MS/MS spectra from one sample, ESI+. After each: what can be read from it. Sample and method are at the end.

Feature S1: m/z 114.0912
• 55.0545 — 17
• 57.0336 — 18
• 59.0313 — 5
• 67.0542 — 74 [C5H7+ loss of CH5NO]
• 69.0335 — 16
• 69.0699 — 524 [C5H9+ loss of CH3NO]
• 71.0491 — 12
• 72.0442 — 9
• 72.0807 — 10
• 72.9370 — 64
• 73.0647 — 108 [C4H9O+ loss of C2H3N]
• 79.0541 — 76 [C6H7+ loss of H2O + NH3]
• 85.0649 — 21
• 95.0491 — 21
• 95.0854 — 14
• 96.0807 — 51 [C6H10N+ loss of H2O]
• 97.0646 — 71 [C6H9O+ loss of NH3]
• 114.0912 — 1000 [C6H12NO+ (precursor)]
-> Composition C6H12NO+; not identified further. (p = 1.00). Elutes at 3.4 min.

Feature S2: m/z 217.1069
• 69.0698 — 191 [C5H9+ loss of C5H8O5]
• 83.0490 — 248 [C5H7O+ loss of C5H10O4]
• 89.0593 — 55 [C4H9O2+ loss of C6H8O3]
• 93.0695 — 48 [C7H9+ loss of C3H8O5]
• 101.0596 — 95 [C5H9O2+ loss of C5H8O3]
• 111.0439 — 488 [C6H7O2+ loss of C4H10O3]
• 111.1165 — 106 [C8H15+ loss of C2H2O5]
• 135.0798 — 48 [C9H11O+ loss of CH6O4]
• 137.0960 — 49 [C9H13O+ loss of CH4O4]
• 153.0909 — 73 [C9H13O2+ loss of CH2O2 + H2O]
• 155.0700 — 1000 [C8H11O3+ loss of C2H6O2]
• 156.0733 — 59
• 173.0806 — 845 [C8H13O4+ loss of C2H4O]
• 174.0844 — 48
• 181.0858 — 105 [C10H13O3+ loss of 2 H2O]
• 183.1014 — 117
• 199.0960 — 123 [C10H15O4+ loss of H2O]
• 217.1064 — 575 [C10H17O5+ (precursor)]
-> Composition C10H17O5+; not identified further. (p = 0.93). Elutes at 3.4 min.

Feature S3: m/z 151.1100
• 59.0493 — 82 [C3H7O+ loss of C7H8]
• 67.0542 — 68 [C5H7+ loss of C5H8O]
• 73.0646 — 1000 [C4H9O+ loss of C6H6]
• 81.0697 — 131 [C6H9+ loss of C4H6O]
• 89.0595 — 580
• 91.0540 — 63 [C7H7+ loss of C3H8O]
• 93.0697 — 106 [C7H9+ loss of C3H6O]
• 95.0855 — 49 [C7H11+ loss of C3H4O]
• 105.0696 — 82 [C8H9+ loss of C2H6O]
• 107.0853 — 483 [C8H11+ loss of C2H4O]
• 109.0646 — 176 [C7H9O+ loss of C3H6]
• 109.1009 — 260 [C8H13+ loss of C2H2O]
• 117.0907 — 216
• 123.0803 — 51 [C8H11O+ loss of C2H4]
• 123.1166 — 88 [C9H15+ loss of CO]
• 133.1008 — 113 [C10H13+ loss of H2O]
• 135.1013 — 412
• 151.1114 — 155 [C10H15O+ (precursor)]
-> Composition C10H15O+; not identified further. (p = 0.92). Elutes at 3.4 min.

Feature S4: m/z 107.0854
• 56.9649 — 47
• 71.9293 — 26
• 77.0385 — 37
• 79.0541 — 777 [C6H7+ loss of C2H4]
• 89.0595 — 48
• 89.9393 — 31
• 91.0541 — 1000 [C7H7+ loss of CH4]
• 92.0573 — 49
• 93.0572 — 195
• 95.0490 — 62
• 105.0696 — 459
• 107.0853 — 977 [C8H11+ (precursor)]
-> Composition C8H11+; not identified further. (p = 1.00). Elutes at 3.4 min.
Chance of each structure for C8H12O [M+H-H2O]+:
  2,5-dimethylcyclohexa-2,4-dien-1-ol, CC1=CC=C(C)C(O)C1 7%
  1,5-dimethylcyclohexa-2,4-dien-1-ol, CC1=CC=CC(C)(O)C1 6%
  1,4-dimethylcyclohexa-2,4-dien-1-ol, CC1=CCC(C)(O)C=C1 5%
  not listed 82%

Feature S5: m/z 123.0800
• 56.9650 — 275
• 61.0074 — 507
• 67.0543 — 392 [C5H7+ loss of C3H4O]
• 70.0125 — 704
• 77.0201 — 27
• 77.0385 — 38
• 79.0178 — 256 [C5H3O+ loss of C3H8]
• 79.0540 — 373 [C6H7+ loss of C2H4O]
• 81.0333 — 51 [C5H5O+ loss of C3H6]
• 81.0698 — 1000 [C6H9+ loss of C2H2O]
• 82.0729 — 28
• 86.0253 — 47
• 93.0697 — 85 [C7H9+ loss of CH2O]
• 95.0491 — 381 [C6H7O+ loss of C2H4]
• 95.0854 — 651 [C7H11+ loss of CO]
• 96.0440 — 44
• 96.0886 — 30
• 123.0803 — 313 [C8H11O+ (precursor)]
-> Likely formula C8H10O ([M+H]+, ion C8H11O+). (p = 0.97). Elutes at 3.5 min.
Chance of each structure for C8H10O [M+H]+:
  1-Phenylethanol, CC(O)c1ccccc1 9%
  2-Methylbenzyl alcohol, Cc1ccccc1CO 5%
  3-methylbenzyl alcohol, Cc1cccc(CO)c1 4%
  not listed 82%

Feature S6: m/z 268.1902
• 93.0699 — 54 [C7H9+ loss of C8H17NO3]
• 98.9842 — 296
• 100.0386 — 49
• 107.0488 — 44 [C7H7O+ loss of C8H19NO2]
• 133.1010 — 173 [C10H13+ loss of C5H13NO3]
• 134.9659 — 40
• 142.8280 — 40
• 151.0388 — 71
• 160.1296 — 40
• 161.0281 — 37
• 161.0959 — 57
• 163.0751 — 72
• 177.0907 — 756
• 183.9074 — 40
• 195.1012 — 1000 [C11H15O3+ loss of C4H11N]
• 195.9820 — 45
• 196.1055 — 45
• 202.2221 — 41
-> Composition C15H26NO3+; not identified further. (p = 0.99). Elutes at 3.5 min.

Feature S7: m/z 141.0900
• 60.0445 — 25
• 67.0542 — 119 [C5H7+ loss of C3H6O2]
• 79.0540 — 49 [C6H7+ loss of C2H6O2]
• 81.0697 — 198 [C6H9+ loss of C2H4O2]
• 85.0282 — 61 [C4H5O2+ loss of C4H8]
• 93.0698 — 30
• 95.0488 — 35
• 95.0853 — 1000 [C7H11+ loss of CH2O2]
• 96.0886 — 62
• 97.0646 — 237 [C6H9O+ loss of C2H4O]
• 98.9610 — 36
• 100.9566 — 34
• 108.9612 — 31
• 113.0960 — 34
• 113.9636 — 71
• 123.0802 — 93 [C8H11O+ loss of H2O]
• 126.9717 — 32
• 141.0908 — 77 [C8H13O2+ (precursor)]
-> Composition C8H13O2+; not identified further. (p = 1.00). Elutes at 3.5 min.
Chance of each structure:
  3-(oxan-2-yl)propanoic acid, O=C(O)CCC1CCCCO1 as [M+H-H2O]+ 22%
  Dimedone, CC1(C)CC(=O)CC(=O)C1 as [M+H]+ 10%
  5-(1-hydroxy-2-methylpropyl)oxolan-2-one, CC(C)C(O)C1CCC(=O)O1 as [M+H-H2O]+ 6%
  not listed 62%

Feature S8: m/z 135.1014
• 59.0494 — 23
• 73.0647 — 1000 [C4H9O+ loss of C2H6O2]
• 74.0680 — 44
• 75.0259 — 24
• 89.0596 — 223 [C4H9O2+ loss of C2H6O]
• 92.0527 — 13
• 107.0856 — 18
• 117.0906 — 24
• 118.0316 — 41
-> Composition C6H15O3+; not identified further. Class: Organooxygen compounds. (p = 1.00). Elutes at 3.5 min.

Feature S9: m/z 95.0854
• 53.0388 — 11
• 55.0544 — 81 [C4H7+ loss of C3H4]
• 65.0386 — 58 [C5H5+ loss of C2H6]
• 67.0542 — 824 [C5H7+ loss of C2H4]
• 68.0576 — 21
• 77.0051 — 20
• 77.0383 — 50
• 80.0227 — 13
• 80.0617 — 18
• 91.0540 — 21
• 93.0697 — 166
• 95.0854 — 1000 [C7H11+ (precursor)]
-> Composition C7H11+; not identified further. (p = 1.00). Elutes at 3.6 min.

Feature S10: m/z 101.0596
• 55.0545 — 1000 [C4H7+ loss of CH2O2]
• 56.9650 — 972
• 58.0653 — 71
• 59.0493 — 446 [C3H7O+ loss of C2H2O]
• 59.0604 — 71
• 60.0445 — 66
• 61.0075 — 245
• 61.0285 — 173 [C2H5O2+ loss of C3H4]
• 70.0125 — 523
• 74.0596 — 60
• 74.0962 — 294
• 79.0176 — 130
• 79.9964 — 65
• 83.0490 — 809 [C5H7O+ loss of H2O]
• 83.0856 — 260
• 85.0283 — 121 [C4H5O2+ loss of CH4]
• 89.0017 — 63
• 101.0597 — 559 [C5H9O2+ (precursor)]
-> Likely formula C5H8O2 ([M+H]+, ion C5H9O2+). (p = 0.96). Elutes at 3.6 min.
Chance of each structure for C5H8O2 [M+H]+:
  Acetylacetone, CC(=O)CC(C)=O 18%
  3,3-Dimethylacrylic acid, CC(C)=CC(=O)O 6%
  Glutaraldehyde, O=CCCCC=O 5%
  Gamma-Valerolactone, CC1CCC(=O)O1 5%
  4-Oxopentanal, CC(=O)CCC=O 4%
  not listed 62%

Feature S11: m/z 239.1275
• 59.0493 — 292 [C3H7O+ loss of C10H12O3]
• 79.9017 — 28
• 81.0698 — 39
• 89.0596 — 70 [C4H9O2+ loss of C9H10O2]
• 91.0539 — 57 [C7H7+ loss of C6H12O4]
• 103.0752 — 39
• 105.0333 — 1000 [C7H5O+ loss of C6H14O3]
• 110.8553 — 27
• 119.0852 — 41 [C9H11+ loss of C4H8O4]
• 132.1001 — 24
• 149.0236 — 37
• 149.0590 — 43 [C9H9O2+ loss of C4H10O2]
• 149.0809 — 28
• 151.0386 — 38
• 163.0753 — 729 [C10H11O2+ loss of C3H8O2]
• 165.0540 — 42 [C9H9O3+ loss of C4H10O]
• 221.0809 — 59
-> Likely formula C13H18O4 ([M+H]+, ion C13H19O4+). (p = 0.98). Elutes at 3.6 min.
Chance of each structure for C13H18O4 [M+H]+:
  2-[2-(2-methoxyethoxy)ethoxy]-1-phenylethanone, COCCOCCOCC(=O)c1ccccc1 14%
  1-(2-hydroxypropoxy)propan-2-yl benzoate, CC(O)COCC(C)OC(=O)c1ccccc1 9%
  not listed 77%

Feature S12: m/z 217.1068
• 69.0698 — 207 [C5H9+ loss of C5H8O5]
• 83.0490 — 236 [C5H7O+ loss of C5H10O4]
• 89.0595 — 79 [C4H9O2+ loss of C6H8O3]
• 93.0695 — 59 [C7H9+ loss of C3H8O5]
• 95.0487 — 54 [C6H7O+ loss of C4H10O4]
• 101.0597 — 100 [C5H9O2+ loss of C5H8O3]
• 111.0439 — 504 [C6H7O2+ loss of C4H10O3]
• 111.1167 — 118 [C8H15+ loss of C2H2O5]
• 121.0646 — 147 [C8H9O+ loss of C2H8O4]
• 129.0696 — 53
• 137.0955 — 74 [C9H13O+ loss of CH4O4]
• 155.0699 — 1000 [C8H11O3+ loss of C2H6O2]
• 165.0907 — 130
• 173.0805 — 798 [C8H13O4+ loss of C2H4O]
• 181.0858 — 134 [C10H13O3+ loss of 2 H2O]
• 183.1013 — 272
• 199.0964 — 104 [C10H15O4+ loss of H2O]
• 217.1064 — 625 [C10H17O5+ (precursor)]
-> Composition C10H17O5+; not identified further. (p = 0.93). Elutes at 3.6 min.

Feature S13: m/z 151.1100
• 59.0493 — 57 [C3H7O+ loss of C7H8]
• 73.0647 — 1000 [C4H9O+ loss of C6H6]
• 81.0697 — 68 [C6H9+ loss of C4H6O]
• 89.0596 — 581
• 91.0541 — 36
• 93.0698 — 96 [C7H9+ loss of C3H6O]
• 95.0853 — 41 [C7H11+ loss of C3H4O]
• 105.0698 — 73 [C8H9+ loss of C2H6O]
• 107.0854 — 247 [C8H11+ loss of C2H4O]
• 108.0889 — 30
• 109.0647 — 87 [C7H9O+ loss of C3H6]
• 109.1011 — 91 [C8H13+ loss of C2H2O]
• 117.0908 — 185
• 123.0802 — 43 [C8H11O+ loss of C2H4]
• 123.1165 — 37
• 133.1010 — 54 [C10H13+ loss of H2O]
• 135.1013 — 418
• 151.1117 — 77 [C10H15O+ (precursor)]
-> Composition C10H15O+; not identified further. (p = 0.92). Elutes at 3.6 min.

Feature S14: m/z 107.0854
• 56.9649 — 83
• 61.0851 — 38
• 77.0384 — 75 [C6H5+ loss of C2H6]
• 79.0540 — 746 [C6H7+ loss of C2H4]
• 79.9113 — 38
• 89.0595 — 91
• 91.0540 — 1000 [C7H7+ loss of CH4]
• 92.0572 — 55
• 93.0573 — 206
• 95.0486 — 78
• 105.0697 — 450
• 107.0853 — 851 [C8H11+ (precursor)]
-> Composition C8H11+; not identified further. (p = 1.00). Elutes at 3.6 min.
Chance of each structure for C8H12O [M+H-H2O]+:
  2,5-dimethylcyclohexa-2,4-dien-1-ol, CC1=CC=C(C)C(O)C1 7%
  1,5-dimethylcyclohexa-2,4-dien-1-ol, CC1=CC=CC(C)(O)C1 6%
  1,4-dimethylcyclohexa-2,4-dien-1-ol, CC1=CCC(C)(O)C=C1 5%
  not listed 82%

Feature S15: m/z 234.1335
• 83.0488 — 69 [C5H7O+ loss of C5H13NO4]
• 95.0852 — 47 [C7H11+ loss of C3H9NO5]
• 100.1119 — 86
• 101.0594 — 54 [C5H9O2+ loss of C5H11NO3]
• 111.0440 — 177 [C6H7O2+ loss of C4H13NO3]
• 113.9636 — 48
• 116.9631 — 61
• 144.9943 — 88
• 155.0699 — 317 [C8H11O3+ loss of C2H9NO2]
• 163.0049 — 131
• 173.0806 — 487 [C8H13O4+ loss of C2H7NO]
• 181.0858 — 89 [C10H13O3+ loss of 2 H2O + NH3]
• 189.0206 — 243
• 199.0967 — 142 [C10H15O4+ loss of H2O + NH3]
• 207.0311 — 134
• 217.1067 — 1000 [C10H17O5+ loss of NH3]
• 217.1956 — 57
• 218.1109 — 67
-> Composition C10H20NO5+; not identified further. (p = 1.00). Elutes at 3.7 min.

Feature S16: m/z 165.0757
• 59.0493 — 606 [C3H7O+ loss of C3H6O4]
• 69.0335 — 993 [C4H5O+ loss of C2H8O4]
• 71.0491 — 325 [C4H7O+ loss of C2H6O4]
• 73.0283 — 335 [C3H5O2+ loss of C3H8O3]
• 73.0647 — 1000 [C4H9O+ loss of C2H4O4]
• 87.0440 — 462 [C4H7O2+ loss of C2H6O3]
• 89.0230 — 161 [C3H5O3+ loss of C3H8O2]
• 97.0283 — 383 [C5H5O2+ loss of CH8O3]
• 101.0596 — 416 [C5H9O2+ loss of CH2O2 + H2O]
• 103.0386 — 206 [C4H7O3+ loss of C2H6O2]
• 118.9421 — 152
• 119.0853 — 311
• 123.0802 — 129
• 124.9562 — 567
• 129.0544 — 119 [C6H9O3+ loss of 2 H2O]
• 137.0962 — 172
• 142.9667 — 582
• 147.0800 — 201
-> Likely formula C6H12O5 ([M+H]+, ion C6H13O5+). (p = 0.96). Elutes at 3.7 min.
Chance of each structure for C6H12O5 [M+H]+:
  2-o-methylxylose, COC(C=O)C(O)C(O)CO 4%
  3,3,4-trihydroxy-2-methoxypentanal, COC(C=O)C(O)(O)C(C)O 3%
  3-O-Methyl-xylose, COC(C(O)C=O)C(O)CO 3%
  COC(C(=O)O)C(O)C(C)O (in silico) 3%
  not listed 87%

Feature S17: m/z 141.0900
• 56.9423 — 81
• 60.0445 — 72
• 67.0542 — 230 [C5H7+ loss of C3H6O2]
• 72.9368 — 76
• 79.0540 — 141 [C6H7+ loss of C2H6O2]
• 81.0697 — 572 [C6H9+ loss of C2H4O2]
• 85.0282 — 205 [C4H5O2+ loss of C4H8]
• 95.0488 — 120 [C6H7O+ loss of C2H6O]
• 95.0853 — 1000 [C7H11+ loss of CH2O2]
• 96.0887 — 76
• 97.0646 — 489 [C6H9O+ loss of C2H4O]
• 97.9684 — 138
• 100.9565 — 77
• 108.9612 — 93
• 113.9633 — 308
• 123.0801 — 228 [C8H11O+ loss of H2O]
• 126.9720 — 94
• 141.0907 — 229 [C8H13O2+ (precursor)]
-> Composition C8H13O2+; not identified further. (p = 0.92). Elutes at 3.7 min.

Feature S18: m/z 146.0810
• 59.0491 — 32
• 69.0333 — 32
• 75.0259 — 47
• 81.0697 — 39
• 82.0650 — 142 [C5H8N+ loss of CH2O2 + H2O]
• 91.0540 — 39
• 96.9608 — 91
• 100.0755 — 940 [C5H10NO+ loss of CH2O2]
• 101.0788 — 36
• 103.9553 — 36
• 104.0085 — 36
• 105.9536 — 38
• 119.0851 — 40
• 122.0190 — 36
• 124.0147 — 41
• 128.0705 — 71 [C6H10NO2+ loss of H2O]
• 128.9506 — 173
• 146.0809 — 1000 [C6H12NO3+ (precursor)]
-> Likely formula C6H11NO3 ([M+H]+, ion C6H12NO3+). Class: Carboxylic acids and derivatives. (p = 0.93). Elutes at 3.7 min.

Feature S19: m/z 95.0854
• 55.0544 — 72 [C4H7+ loss of C3H4]
• 60.0828 — 16
• 62.0236 — 20
• 65.0385 — 49 [C5H5+ loss of C2H6]
• 67.0542 — 685 [C5H7+ loss of C2H4]
• 77.0052 — 88
• 77.0228 — 35
• 77.0383 — 86
• 79.0209 — 48
• 82.0135 — 21
• 88.1017 — 20
• 93.0696 — 138
• 95.0853 — 1000 [C7H11+ (precursor)]
-> Composition C7H11+; not identified further. (p = 1.00). Elutes at 3.7 min.

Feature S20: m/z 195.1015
• 71.0491 — 66 [C4H7O+ loss of C7H8O2]
• 81.0334 — 1000 [C5H5O+ loss of C6H10O2]
• 85.0283 — 81 [C4H5O2+ loss of C7H10O]
• 85.9452 — 72
• 89.0596 — 109
• 108.9612 — 70
• 109.0282 — 292 [C6H5O2+ loss of C5H10O]
• 109.9585 — 76
• 111.0442 — 75 [C6H7O2+ loss of C5H8O]
• 113.9402 — 110
• 113.9636 — 104
• 121.1008 — 78 [C9H13+ loss of C2H2O3]
• 126.9717 — 85
• 153.0543 — 86 [C8H9O3+ loss of C3H6]
• 154.9665 — 78
• 163.0751 — 395 [C10H11O2+ loss of CH4O]
• 177.0906 — 209 [C11H13O2+ loss of H2O]
• 177.1633 — 142
-> Composition C11H15O3+; not identified further. Possibly formed in the source. (p = 1.00). Elutes at 3.7 min.

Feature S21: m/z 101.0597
• 55.0545 — 1000 [C4H7+ loss of CH2O2]
• 56.9650 — 827
• 58.0652 — 120
• 59.0494 — 416 [C3H7O+ loss of C2H2O]
• 59.0605 — 66
• 60.0446 — 60
• 61.0073 — 178
• 70.0126 — 346
• 74.0598 — 69
• 74.0963 — 305
• 79.0177 — 148
• 79.9967 — 94
• 82.0731 — 63
• 83.0490 — 968 [C5H7O+ loss of H2O]
• 83.0853 — 289
• 85.0282 — 132 [C4H5O2+ loss of CH4]
• 89.0018 — 127
• 101.0596 — 527 [C5H9O2+ (precursor)]
-> Likely formula C5H8O2 ([M+H]+, ion C5H9O2+). (p = 0.97). Elutes at 3.7 min.
Chance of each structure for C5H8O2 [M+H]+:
  Acetylacetone, CC(=O)CC(C)=O 13%
  4-Oxopentanal, CC(=O)CCC=O 11%
  Glutaraldehyde, O=CCCCC=O 7%
  5-valerolactone, O=C1CCCCO1 6%
  not listed 63%

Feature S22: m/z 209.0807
• 59.0493 — 1000 [C3H7O+ loss of C8H6O3]
• 73.0647 — 147 [C4H9O+ loss of C7H4O3]
• 74.0962 — 39
• 84.9596 — 354
• 93.0699 — 98 [C7H9+ loss of C4H4O4]
• 101.0597 — 233 [C5H9O2+ loss of C6H4O2]
• 115.0758 — 40
• 117.0908 — 45
• 121.0648 — 39
• 125.9860 — 58
• 129.0179 — 105 [C5H5O4+ loss of C6H8]
• 149.0599 — 102 [C9H9O2+ loss of C2H4O2]
• 149.0961 — 40
• 149.1326 — 50
• 163.9401 — 43
• 177.0541 — 97 [C10H9O3+ loss of CH4O]
• 191.0705 — 43 [C11H11O3+ loss of H2O]
• 209.0799 — 98 [C11H13O4+ (precursor)]
-> Composition C11H13O4+; not identified further. (p = 0.99). Elutes at 3.7 min.

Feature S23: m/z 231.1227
• 79.0541 — 96 [C6H7+ loss of C5H12O5]
• 93.0696 — 98 [C7H9+ loss of C4H10O5]
• 95.0490 — 108 [C6H7O+ loss of C5H12O4]
• 96.9608 — 263
• 107.0854 — 100 [C8H11+ loss of C3H8O5]
• 111.0439 — 667 [C6H7O2+ loss of C5H12O3]
• 116.0701 — 122
• 121.1009 — 396 [C9H13+ loss of C2H6O5]
• 128.9506 — 230
• 131.0853 — 418 [C10H11+ loss of CH8O5]
• 133.1011 — 93 [C10H13+ loss of CH6O5]
• 149.0961 — 1000 [C10H13O+ loss of CH6O4]
• 151.0750 — 281 [C9H11O2+ loss of C2H8O3]
• 155.0700 — 319 [C8H11O3+ loss of C3H8O2]
• 167.1066 — 238 [C10H15O2+ loss of CH2O2 + H2O]
• 177.0909 — 615 [C11H13O2+ loss of 3 H2O]
• 195.1020 — 210 [C11H15O3+ loss of 2 H2O]
• 197.0804 — 218 [C10H13O4+ loss of CH6O]
-> Likely formula C11H18O5 ([M+H]+, ion C11H19O5+). (p = 0.91). Elutes at 3.8 min.
Chance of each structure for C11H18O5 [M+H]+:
  6-oxoundecanedioic acid, O=C(O)CCCCC(=O)CCCCC(=O)O 10%
  not listed 90%

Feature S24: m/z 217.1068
• 69.0699 — 205 [C5H9+ loss of C5H8O5]
• 83.0490 — 214 [C5H7O+ loss of C5H10O4]
• 89.0596 — 69 [C4H9O2+ loss of C6H8O3]
• 95.0855 — 98 [C7H11+ loss of C3H6O5]
• 99.0441 — 76 [C5H7O2+ loss of C5H10O3]
• 101.0597 — 98 [C5H9O2+ loss of C5H8O3]
• 111.0439 — 483 [C6H7O2+ loss of C4H10O3]
• 111.1167 — 101 [C8H15+ loss of C2H2O5]
• 121.0646 — 125 [C8H9O+ loss of C2H8O4]
• 123.0799 — 73 [C8H11O+ loss of C2H6O4]
• 137.0960 — 74 [C9H13O+ loss of CH4O4]
• 155.0700 — 1000 [C8H11O3+ loss of C2H6O2]
• 165.0908 — 196
• 173.0806 — 858 [C8H13O4+ loss of C2H4O]
• 181.0859 — 119 [C10H13O3+ loss of 2 H2O]
• 183.1014 — 349
• 199.0963 — 73 [C10H15O4+ loss of H2O]
• 217.1065 — 593 [C10H17O5+ (precursor)]
-> Composition C10H17O5+; not identified further. (p = 0.93). Elutes at 3.8 min.

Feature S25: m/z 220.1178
• 55.0543 — 94 [C4H7+ loss of C5H11NO5]
• 57.0699 — 234 [C4H9+ loss of C5H9NO5]
• 81.0696 — 260 [C6H9+ loss of C3H9NO5]
• 89.0594 — 302 [C4H9O2+ loss of C5H9NO3]
• 93.0696 — 267 [C7H9+ loss of C2H9NO5]
• 95.0856 — 90 [C7H11+ loss of C2H7NO5]
• 107.0488 — 110 [C7H7O+ loss of C2H11NO4]
• 121.0648 — 740 [C8H9O+ loss of CH9NO4]
• 125.0597 — 128 [C7H9O2+ loss of C2H9NO3]
• 130.9664 — 122
• 134.9946 — 99
• 139.0753 — 116 [C8H11O2+ loss of CH7NO3]
• 149.0596 — 1000 [C9H9O2+ loss of H9NO3]
• 161.0956 — 100
• 167.0698 — 405 [C9H11O3+ loss of 2 H2O + NH3]
• 184.1045 — 97
• 185.0811 — 133 [C9H13O4+ loss of H2O + NH3]
• 185.1175 — 118
-> Likely formula C9H14O5 ([M+NH4]+, ion C9H18NO5+). (p = 0.99). Elutes at 3.8 min.

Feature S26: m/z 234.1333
• 69.0695 — 51 [C5H9+ loss of C5H11NO5]
• 75.0259 — 81
• 83.0490 — 68 [C5H7O+ loss of C5H13NO4]
• 99.9603 — 60
• 100.1120 — 114
• 101.0596 — 64 [C5H9O2+ loss of C5H11NO3]
• 111.0438 — 229 [C6H7O2+ loss of C4H13NO3]
• 113.9638 — 50
• 144.9944 — 82
• 155.0701 — 368 [C8H11O3+ loss of C2H9NO2]
• 163.0047 — 125
• 173.0806 — 575 [C8H13O4+ loss of C2H7NO]
• 189.0206 — 272
• 199.0961 — 88 [C10H15O4+ loss of H2O + NH3]
• 207.0311 — 129
• 217.1068 — 1000 [C10H17O5+ loss of NH3]
• 217.1950 — 61
• 218.1103 — 77
-> Composition C10H20NO5+; not identified further. (p = 1.00). Elutes at 3.9 min.

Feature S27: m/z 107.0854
• 56.9649 — 60
• 77.0381 — 41 [C6H5+ loss of C2H6]
• 79.0541 — 776 [C6H7+ loss of C2H4]
• 80.0493 — 39
• 89.0592 — 85
• 91.0541 — 1000 [C7H7+ loss of CH4]
• 93.0570 — 280
• 95.0489 — 71
• 105.0697 — 318
• 107.0853 — 766 [C8H11+ (precursor)]
-> Composition C8H11+; not identified further. Possibly formed in the source. (p = 1.00). Elutes at 3.9 min.

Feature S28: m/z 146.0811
• 59.0491 — 38 [C3H7O+ loss of C3H5NO2]
• 73.0645 — 50 [C4H9O+ loss of C2H3NO2]
• 75.0258 — 35
• 81.0697 — 86
• 82.0649 — 156 [C5H8N+ loss of CH2O2 + H2O]
• 96.9608 — 138
• 100.0755 — 880 [C5H10NO+ loss of CH2O2]
• 101.0594 — 75 [C5H9O2+ loss of CH3NO]
• 103.9554 — 41
• 104.0084 — 44
• 105.9538 — 67
• 113.9634 — 38
• 119.0854 — 45
• 122.0191 — 36
• 124.0145 — 51
• 128.0702 — 72 [C6H10NO2+ loss of H2O]
• 128.9505 — 233
• 146.0809 — 1000 [C6H12NO3+ (precursor)]
-> Likely formula C6H11NO3 ([M+H]+, ion C6H12NO3+). Class: Carboxylic acids and derivatives. (p = 0.94). Elutes at 3.9 min.

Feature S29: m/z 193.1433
• 57.0336 — 32
• 59.0493 — 1000 [C3H7O+ loss of C6H14O3]
• 60.0525 — 36
• 69.0334 — 19
• 87.0437 — 15
• 91.0540 — 15
• 95.0854 — 20
• 105.0696 — 33
• 107.9596 — 179
• 117.0905 — 18
• 133.0644 — 17
• 133.1010 — 22
• 135.0436 — 22
• 135.1165 — 36
• 137.9635 — 14
• 151.9496 — 73
• 164.9846 — 18
• 175.1482 — 22
-> Likely formula C9H20O4 ([M+H]+, ion C9H21O4+). Class: Organooxygen compounds. (p = 0.94). Elutes at 3.9 min.
Chance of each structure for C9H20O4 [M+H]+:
  2-[2-(2-hydroxypropoxy)propoxy]propan-1-ol, CC(O)COC(C)COC(C)CO 26%
  3-[3-(3-hydroxypropoxy)propoxy]propan-1-ol, OCCCOCCCOCCCO 3%
  not listed 71%

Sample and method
The study covers: Bacteria, Fungi
Instrument: Q Exactive Plus
Study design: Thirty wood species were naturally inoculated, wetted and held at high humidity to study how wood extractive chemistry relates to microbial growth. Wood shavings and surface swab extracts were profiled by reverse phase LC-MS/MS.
Method: reverse phase LC-MS/MS, Q Exactive Plus
Material: wood shavings extract
Extract: 50% methanol soak
Dataset: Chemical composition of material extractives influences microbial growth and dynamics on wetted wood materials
